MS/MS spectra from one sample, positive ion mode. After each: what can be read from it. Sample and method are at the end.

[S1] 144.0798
# ++++ (>60%)
115.052 [C9H7+ loss of CH3N]	144.080 [C10H10N+ (precursor)]
# +++ (25-60%)
116.058	117.056	126.044	127.052 [C10H7+ loss of NH3]	142.065
# ++ (5-25%)
76.960	89.034	90.048	91.054 [C7H7+ loss of C3H3N]	102.045	103.056	112.020	128.065	129.059	135.067	141.055
Result: Ion formula C10H10N+; adduct and structure open. Likely class: Indoles and derivatives. tR 1.4 min.

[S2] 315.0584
# ++++ (>60%)
279.038
# +++ (25-60%)
235.047	297.048 [C15H9N2O5+ loss of H2O]
# ++ (5-25%)
136.037	178.047	190.015	195.055 [C12H7N2O+]	196.058	208.025 [C9H6NO5+]	223.048 [C13H7N2O2+ loss of C2H4O4]	226.038	251.043	280.040	298.052
# + (<5%)
108.043 [C6H6NO+]	207.052
Result: Likely formula C15H10N2O6 ([M+H]+, ion C15H11N2O6+). tR 1.5 min.

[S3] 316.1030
# ++++ (>60%)
136.039 [C7H6NO2+]
# +++ (25-60%)
154.049 [C7H8NO3+]	178.049 [C9H8NO3+]
# ++ (5-25%)
108.045 [C6H6NO+]	110.059 [C6H8NO+]	135.030	137.041	146.059 [C9H8NO+]	148.039 [C8H6NO2+]	153.042	160.038 [C9H6NO2+]	162.055 [C9H8NO2+]	166.049 [C8H8NO3+]	188.036 [C10H6NO3+]	190.050 [C10H8NO3+]	196.060 [C9H10NO4+]	262.070 [C13H12NO5+ loss of 3 H2O]	280.081 [C13H14NO6+ loss of 2 H2O]
Result: Likely formula C13H17NO8 ([M+H]+, ion C13H18NO8+). tR 0.6 min.
Ranked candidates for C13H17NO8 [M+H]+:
O=C(O)c1cc(NC2OC(CO)C(O)C(O)C2O)ccc1O 18%
O=C(O)c1cccc(O)c1NC1OC(CO)C(O)C(O)C1O (in silico) 4%
none of these 78%

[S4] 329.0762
# ++++ (>60%)
293.055 [C16H9N2O4+ loss of 2 H2O]
# +++ (25-60%)
265.062 [C15H9N2O3+ loss of CH2O2 + H2O]	311.065 [C16H11N2O5+ loss of H2O]
# ++ (5-25%)
177.998	187.982	192.063 [C10H10NO3+]	196.005	196.043	205.990	224.001	249.065 [C15H9N2O2+ loss of CH4O4]	249.977	250.071	266.064	294.057	312.067	313.077
# + (<5%)
108.043 [C6H6NO+]
Result: Likely formula C16H12N2O6 ([M+H]+, ion C16H13N2O6+). tR 1.8 min.
Ranked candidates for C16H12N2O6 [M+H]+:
Actinocin, Cc1c2oc3c(C)ccc(C(=O)O)c3nc-2c(C(=O)O)c(N)c1=O 11%
none of these 89%

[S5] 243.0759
# ++++ (>60%)
197.071 [C12H9N2O+ loss of CH2O2]	215.081 [C12H11N2O2+ loss of CO]
# +++ (25-60%)
170.061 [C11H8NO+ loss of C2H3NO2]
# ++ (5-25%)
142.066 [C10H8N+]	169.073	171.064	198.073	216.084	225.064 [C13H9N2O2+ loss of H2O]
# + (<5%)
168.069
Result: Ion formula C13H11N2O3+; adduct and structure open. tR 2.6 min.

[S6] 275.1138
# ++++ (>60%)
123.079	257.103 [C13H13N4O2+ loss of H2O]
# ++ (5-25%)
110.072 [C5H8N3+]	122.071 [C6H8N3+]	124.082	128.068	136.038 [C7H6NO2+]	136.074	141.067	145.078	161.060 [C10H9O2+]	212.081 [C12H10N3O+ loss of CH5NO2]	215.089	231.078 [C12H11N2O3+ loss of CH4N2]	258.040	258.105	259.085	275.113 [C13H15N4O3+ (precursor)]
Result: Likely formula C13H14N4O3 ([M+H]+, ion C13H15N4O3+). tR 0.6 min.

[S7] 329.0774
# ++++ (>60%)
293.055 [C16H9N2O4+ loss of 2 H2O]
# +++ (25-60%)
249.065 [C15H9N2O2+ loss of CH4O4]	311.066 [C16H11N2O5+ loss of H2O]
# ++ (5-25%)
265.060 [C15H9N2O3+ loss of CH2O2 + H2O]	294.059	312.070
Result: Likely formula C16H12N2O6 ([M+H]+, ion C16H13N2O6+). tR 1.2 min.
Ranked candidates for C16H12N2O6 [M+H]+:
Actinocin, Cc1c2oc3c(C)ccc(C(=O)O)c3nc-2c(C(=O)O)c(N)c1=O 11%
none of these 89%

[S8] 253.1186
# ++++ (>60%)
218.081 [C12H12NO3+ loss of H2O + NH3]
# +++ (25-60%)
136.039 [C7H6NO2+]
# ++ (5-25%)
100.076 [C5H10NO+]	108.044 [C6H6NO+]	132.046	134.022 [C7H4NO2+]	152.034 [C7H6NO3+]	152.069 [C8H10NO2+]	219.083	236.091 [C12H14NO4+ loss of NH3]	237.092
# + (<5%)
136.069	154.048 [C7H8NO3+ loss of C5H9NO]	162.019
Result: Likely formula C12H16N2O4 ([M+H]+, ion C12H17N2O4+). tR 0.7 min.
Ranked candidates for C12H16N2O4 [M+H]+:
5-(5-aminopentanoylamino)-2-hydroxybenzoic acid, NCCCCC(=O)Nc1ccc(O)c(C(=O)O)c1 50%
5-(4-aminopentanoylamino)-2-hydroxybenzoic acid, CC(N)CCC(=O)Nc1ccc(O)c(C(=O)O)c1 4%
none of these 46%

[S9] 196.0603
# ++++ (>60%)
108.044 [C6H6NO+ loss of C3H4O3]	136.039 [C7H6NO2+ loss of C2H4O2]
# +++ (25-60%)
178.049 [C9H8NO3+ loss of H2O]
# ++ (5-25%)
109.047	110.059 [C6H8NO+ loss of C3H2O3]	137.042
# + (<5%)
150.055 [C8H8NO2+ loss of CH2O2]	179.054
Result: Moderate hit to N-Acetyl Mesalazine, CC(=O)Nc1ccc(O)c(C(=O)O)c1; C9H9NO4 as [M+H]+. The formula is firmer than the structure. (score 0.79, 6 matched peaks). tR 1.3 min.

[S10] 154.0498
# ++++ (>60%)
108.045 [C6H6NO+ loss of CH2O2]
# +++ (25-60%)
136.038 [C7H6NO2+ loss of H2O]
# ++ (5-25%)
109.047	123.069	137.043	152.069
# + (<5%)
92.050 [C6H6N+ loss of CH2O3]	154.050 [C7H8NO3+ (precursor)]
Result: Likely formula C7H7NO3 ([M+H]+, ion C7H8NO3+). tR 1.0 min.
Ranked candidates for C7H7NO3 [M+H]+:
5-Aminosalicylic acid, Nc1ccc(O)c(C(=O)O)c1 28%
O=C1C=CC(CO)=CC1=NO 10%
2-Amino-5-hydroxybenzoic acid, Nc1ccc(O)cc1C(=O)O 9%
3-Hydroxyanthranilic acid, Nc1c(O)cccc1C(=O)O 4%
3-aminosalicylic acid, Nc1cccc(C(=O)O)c1O 4%
none of these 45%

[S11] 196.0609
# ++++ (>60%)
108.044 [C6H6NO+ loss of C3H4O3]	136.039 [C7H6NO2+ loss of C2H4O2]
# +++ (25-60%)
178.049 [C9H8NO3+ loss of H2O]
# ++ (5-25%)
109.047	110.060 [C6H8NO+ loss of C3H2O3]	137.042
# + (<5%)
150.054 [C8H8NO2+ loss of CH2O2]	179.053
Result: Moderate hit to N-Acetyl Mesalazine, CC(=O)Nc1ccc(O)c(C(=O)O)c1; C9H9NO4 as [M+H]+. The formula is firmer than the structure. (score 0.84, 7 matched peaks). tR 2.4 min.

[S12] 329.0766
# ++++ (>60%)
293.056 [C16H9N2O4+ loss of 2 H2O]
# +++ (25-60%)
249.064 [C15H9N2O2+ loss of CH4O4]	311.066 [C16H11N2O5+ loss of H2O]
# ++ (5-25%)
148.039 [C8H6NO2+]	192.066 [C10H10NO3+]	265.060 [C15H9N2O3+ loss of CH2O2 + H2O]	294.059	312.067
# + (<5%)
136.041 [C7H6NO2+]	209.071 [C13H9N2O+]
Result: Likely formula C16H12N2O6 ([M+H]+, ion C16H13N2O6+). tR 0.7 min.
Ranked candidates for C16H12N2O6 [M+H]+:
Actinocin, Cc1c2oc3c(C)ccc(C(=O)O)c3nc-2c(C(=O)O)c(N)c1=O 11%
none of these 89%

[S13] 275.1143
# ++++ (>60%)
123.079	257.103 [C13H13N4O2+ loss of H2O]
# +++ (25-60%)
122.071 [C6H8N3+]
# ++ (5-25%)
124.081	136.039 [C7H6NO2+]	148.051 [C7H6N3O+]	258.105	275.111 [C13H15N4O3+ (precursor)]
Result: Likely formula C13H14N4O3 ([M+H]+, ion C13H15N4O3+). tR 0.8 min.

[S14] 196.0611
# ++++ (>60%)
108.044 [C6H6NO+ loss of C3H4O3]	136.039 [C7H6NO2+ loss of C2H4O2]
# +++ (25-60%)
178.050 [C9H8NO3+ loss of H2O]
# ++ (5-25%)
109.047	137.042	150.055 [C8H8NO2+ loss of CH2O2]	179.053
# + (<5%)
110.059 [C6H8NO+ loss of C3H2O3]
Result: Formula C9H9NO4, ion [M+H]+. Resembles N-Acetyl Mesalazine (CC(=O)Nc1ccc(O)c(C(=O)O)c1) but not peak for peak; possibly an isomer. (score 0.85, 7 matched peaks). tR 1.4 min.

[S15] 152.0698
# ++++ (>60%)
108.044 [C6H6NO+ loss of C2H4O]
# +++ (25-60%)
136.039 [C7H6NO2+ loss of CH4]
# ++ (5-25%)
95.054	105.032 [C7H5O+ loss of CH5NO]	106.028 [C6H4NO+ loss of C2H6O]	107.050 [C7H7O+ loss of CH3NO]	109.845	110.055	113.966	133.968	135.024	136.009	146.079	147.089
Result: Ion formula C8H10NO2+; adduct and structure open. tR 2.4 min.

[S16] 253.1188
# ++++ (>60%)
218.081 [C12H12NO3+ loss of H2O + NH3]
# +++ (25-60%)
136.039 [C7H6NO2+]
# ++ (5-25%)
108.044 [C6H6NO+]	134.023 [C7H4NO2+]	152.033 [C7H6NO3+]	152.070 [C8H10NO2+]	174.055 [C10H8NO2+ loss of C2H9NO2]	176.069 [C10H10NO2+ loss of C2H7NO2]	178.042	219.085	236.092 [C12H14NO4+ loss of NH3]
# + (<5%)
100.076 [C5H10NO+]	120.080 [C8H10N+]	172.074 [C11H10NO+ loss of CH7NO3]	190.087 [C11H12NO2+ loss of CH5NO2]
Result: Likely formula C12H16N2O4 ([M+H]+, ion C12H17N2O4+). tR 0.7 min.
Ranked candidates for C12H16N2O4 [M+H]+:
5-(5-aminopentanoylamino)-2-hydroxybenzoic acid, NCCCCC(=O)Nc1ccc(O)c(C(=O)O)c1 50%
5-(4-aminopentanoylamino)-2-hydroxybenzoic acid, CC(N)CCC(=O)Nc1ccc(O)c(C(=O)O)c1 4%
none of these 46%

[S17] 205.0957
# ++++ (>60%)
118.065 [C8H8N+ loss of C3H5NO2]	146.059 [C9H8NO+ loss of C2H5NO]
# +++ (25-60%)
115.053 [C9H7+ loss of C2H6N2O2]	132.079 [C9H10N+ loss of C2H3NO2]	142.065 [C10H8N+ loss of CH5NO2]	143.072	144.079 [C10H10N+ loss of CH3NO2]	170.059 [C11H8NO+ loss of H2O + NH3]
# ++ (5-25%)
117.058	119.069	130.064 [C9H8N+ loss of C2H5NO2]	131.071	132.045	144.045	159.093 [C10H11N2+ loss of CH2O2]	160.092	186.054	188.071 [C11H10NO2+ loss of NH3]
Result: C11H12N2O2, [M+H]+: Tryptophan or an isomer (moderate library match). NC(Cc1c[nH]c2ccccc12)C(=O)O. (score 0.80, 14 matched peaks). tR 1.1 min.

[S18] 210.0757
# ++++ (>60%)
118.064 [C8H8N+ loss of C2H4O4]	135.031	146.059 [C9H8NO+ loss of CH2O2 + H2O]	162.053 [C9H8NO2+ loss of CH4O2]	174.054 [C10H8NO2+ loss of 2 H2O]
# +++ (25-60%)
107.034 [C3H7O4+]	117.057	133.050 [C5H9O4+ loss of C5H3N]	144.043 [C9H6NO+ loss of CH6O3]	148.043	164.071 [C9H10NO2+ loss of CH2O2]	176.071	192.063 [C10H10NO3+ loss of H2O]
# ++ (5-25%)
110.074	130.067	134.022 [C7H4NO2+ loss of C3H8O2]	148.076 [C9H10NO+ loss of CH2O3]	152.038
Result: Ion formula C10H12NO4+; adduct and structure open. tR 1.1 min.

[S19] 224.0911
# ++++ (>60%)
135.031
# +++ (25-60%)
153.042
# ++ (5-25%)
107.036	108.042	122.094	123.095	126.054 [C6H8NO2+ loss of C5H6O2]	132.079 [C9H10N+ loss of C2H4O4]	134.026	136.039 [C7H6NO2+ loss of C4H8O2]	147.066 [C6H11O4+ loss of C5H3N]	154.048 [C7H8NO3+ loss of C4H6O]	160.074 [C10H10NO+ loss of CH2O2 + H2O]	161.106	184.005	188.071 [C11H10NO2+ loss of 2 H2O]	206.077	222.150
Result: Ion formula C11H14NO4+; adduct and structure open. tR 1.4 min.

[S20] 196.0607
# ++++ (>60%)
108.044 [C6H6NO+ loss of C3H4O3]	136.039 [C7H6NO2+ loss of C2H4O2]
# +++ (25-60%)
178.050 [C9H8NO3+ loss of H2O]
# ++ (5-25%)
109.047	110.060 [C6H8NO+ loss of C3H2O3]	137.042	150.055 [C8H8NO2+ loss of CH2O2]	179.053
Result: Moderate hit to N-Acetyl Mesalazine, CC(=O)Nc1ccc(O)c(C(=O)O)c1; C9H9NO4 as [M+H]+. The formula is firmer than the structure. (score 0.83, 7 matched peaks). tR 1.3 min.

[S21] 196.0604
# ++++ (>60%)
108.044 [C6H6NO+ loss of C3H4O3]	136.039 [C7H6NO2+ loss of C2H4O2]
# +++ (25-60%)
178.049 [C9H8NO3+ loss of H2O]
# ++ (5-25%)
109.045	110.060	135.029	137.043	179.053
# + (<5%)
150.054 [C8H8NO2+ loss of CH2O2]	154.049 [C7H8NO3+ loss of C2H2O]
Result: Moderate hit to N-Acetyl Mesalazine, CC(=O)Nc1ccc(O)c(C(=O)O)c1; C9H9NO4 as [M+H]+. The formula is firmer than the structure. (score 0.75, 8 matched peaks). tR 1.3 min.

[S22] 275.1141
# ++++ (>60%)
123.079 [C8H11O+]	257.103 [C13H13N4O2+ loss of H2O]
# +++ (25-60%)
122.071 [C6H8N3+]
# ++ (5-25%)
124.080	136.039 [C7H6NO2+]	214.096 [C12H12N3O+ loss of CH3NO2]	258.105	259.083 [C12H11N4O3+ loss of CH4]	275.113 [C13H15N4O3+ (precursor)]
# + (<5%)
212.082 [C12H10N3O+ loss of CH5NO2]	229.107 [C12H13N4O+ loss of CH2O2]
Result: Likely formula C13H14N4O3 ([M+H]+, ion C13H15N4O3+). Likely class: Benzene and substituted derivatives. tR 0.8 min.

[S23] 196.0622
# ++++ (>60%)
108.045 [C6H6NO+ loss of C3H4O3]	136.040 [C7H6NO2+ loss of C2H4O2]
# +++ (25-60%)
178.050 [C9H8NO3+ loss of H2O]
# ++ (5-25%)
109.047	137.042
# + (<5%)
110.060 [C6H8NO+ loss of C3H2O3]	150.054 [C8H8NO2+ loss of CH2O2]	179.053
Result: C9H9NO4, [M+H]+: N-Acetyl Mesalazine or an isomer (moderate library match). CC(=O)Nc1ccc(O)c(C(=O)O)c1. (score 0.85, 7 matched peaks). tR 1.9 min.

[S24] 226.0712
# ++++ (>60%)
135.032	162.054 [C9H8NO2+ loss of CH2O2 + H2O]
# +++ (25-60%)
153.042
# ++ (5-25%)
106.065 [C7H8N+]	107.037	108.044 [C6H6NO+]	126.054 [C6H8NO2+]	134.059 [C8H8NO+ loss of C2H4O4]	136.036	154.047	161.106	162.101	163.058	180.065 [C9H10NO3+ loss of CH2O2]	190.084
# + (<5%)
116.072	160.091	186.088
Result: Likely formula C10H11NO5 ([M+H]+, ion C10H12NO5+). tR 0.7 min.
Ranked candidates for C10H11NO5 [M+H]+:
CC(Nc1c(O)cccc1C(=O)O)C(=O)O 18%
CC(Nc1cc(C(=O)O)ccc1O)C(=O)O 8%
5-[[(1S)-1-carboxyethyl]amino]-2-hydroxybenzoic acid, CC(Nc1ccc(O)c(C(=O)O)c1)C(=O)O 5%
none of these 69%

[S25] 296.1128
# ++++ (>60%)
136.039 [C7H6NO2+]	260.092 [C14H14NO4+ loss of 2 H2O]
# +++ (25-60%)
186.092 [C12H12NO+]	214.086 [C13H12NO2+ loss of CH6O4]
# ++ (5-25%)
120.079 [C8H10N+]	135.030 [C4H7O5+]	146.060 [C9H8NO+]	154.049 [C7H8NO3+]	162.054 [C9H8NO2+]	166.048 [C8H8NO3+]	188.070 [C11H10NO2+]	207.114	218.079 [C12H12NO3+ loss of C2H6O3]	232.095 [C13H14NO3+ loss of CH2O2 + H2O]	242.082 [C14H12NO3+ loss of 3 H2O]	261.097	262.073 [C13H12NO5+ loss of CH6O]	278.101 [C14H16NO5+ loss of H2O]
Result: Likely formula C14H17NO6 ([M+H]+, ion C14H18NO6+). tR 0.7 min.
Ranked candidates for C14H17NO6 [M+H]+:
O=C(O)CCCCCC(=O)Nc1ccc(O)c(C(=O)O)c1 (in silico) 24%
none of these 76%

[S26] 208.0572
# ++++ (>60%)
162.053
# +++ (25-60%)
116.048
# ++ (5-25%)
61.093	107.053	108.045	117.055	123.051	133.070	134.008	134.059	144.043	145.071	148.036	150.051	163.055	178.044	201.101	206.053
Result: No annotation. tR 2.3 min.

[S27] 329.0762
# ++++ (>60%)
293.055 [C16H9N2O4+ loss of 2 H2O]
# +++ (25-60%)
311.065 [C16H11N2O5+ loss of H2O]
# ++ (5-25%)
136.040 [C7H6NO2+]	177.994	196.004	205.989	221.072 [C14H9N2O+]	222.003	224.000	249.066 [C15H9N2O2+ loss of CH4O4]	265.060 [C15H9N2O3+ loss of CH2O2 + H2O]	266.064	267.988	283.071 [C15H11N2O4+ loss of CH2O2]	294.060	312.066
# + (<5%)
178.049 [C9H8NO3+]	224.036
Result: Likely formula C16H12N2O6 ([M+H]+, ion C16H13N2O6+). tR 1.8 min.
Ranked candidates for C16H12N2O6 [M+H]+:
Actinocin, Cc1c2oc3c(C)ccc(C(=O)O)c3nc-2c(C(=O)O)c(N)c1=O 11%
none of these 89%

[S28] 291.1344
# ++++ (>60%)
136.076 [C8H10NO+]	273.123 [C15H17N2O3+ loss of H2O]	274.106 [C15H16NO4+ loss of NH3]	289.175	291.137 [C15H19N2O4+ (precursor)]
# +++ (25-60%)
120.046 [C7H6NO+]	122.060 [C7H8NO+]	164.071 [C9H10NO2+]	167.079 [C8H11N2O2+]	176.066	214.094	218.104	228.103 [C14H14NO2+ loss of CH5NO2]	229.100	229.133 [C14H17N2O+ loss of CH2O3]	230.044	275.109
# ++ (5-25%)
189.127 [C13H17O+]
Result: Likely formula C15H18N2O4 ([M+H]+, ion C15H19N2O4+). tR 1.1 min.

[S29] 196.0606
# ++++ (>60%)
108.044 [C6H6NO+ loss of C3H4O3]	136.039 [C7H6NO2+ loss of C2H4O2]
# +++ (25-60%)
178.050 [C9H8NO3+ loss of H2O]
# ++ (5-25%)
88.997	97.047	107.049 [C7H7O+ loss of C2H3NO3]	109.048	122.063	125.072	137.043	140.045	153.036	156.975	162.015	166.061	178.087	180.109	194.016
Result: Ion formula C9H10NO4+; adduct and structure open. tR 1.2 min.
Ranked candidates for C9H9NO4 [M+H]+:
N-Acetyl Mesalazine, CC(=O)Nc1ccc(O)c(C(=O)O)c1 26%
4-acetamidosalicylic acid, CC(=O)Nc1ccc(C(=O)O)c(O)c1 5%
4-hydroxy-2-methoxy-1,4-benzoxazin-3-one, COC1Oc2ccccc2N(O)C1=O 4%
none of these 65%

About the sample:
Source: Homo sapiens
Instrument: maXis
Study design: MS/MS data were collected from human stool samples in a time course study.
Material: stool
Method: maXis instrument, MS/MS
Data set: Human Stool Study from Human Stool
Tags: Human, Time Course, Stool
Accession: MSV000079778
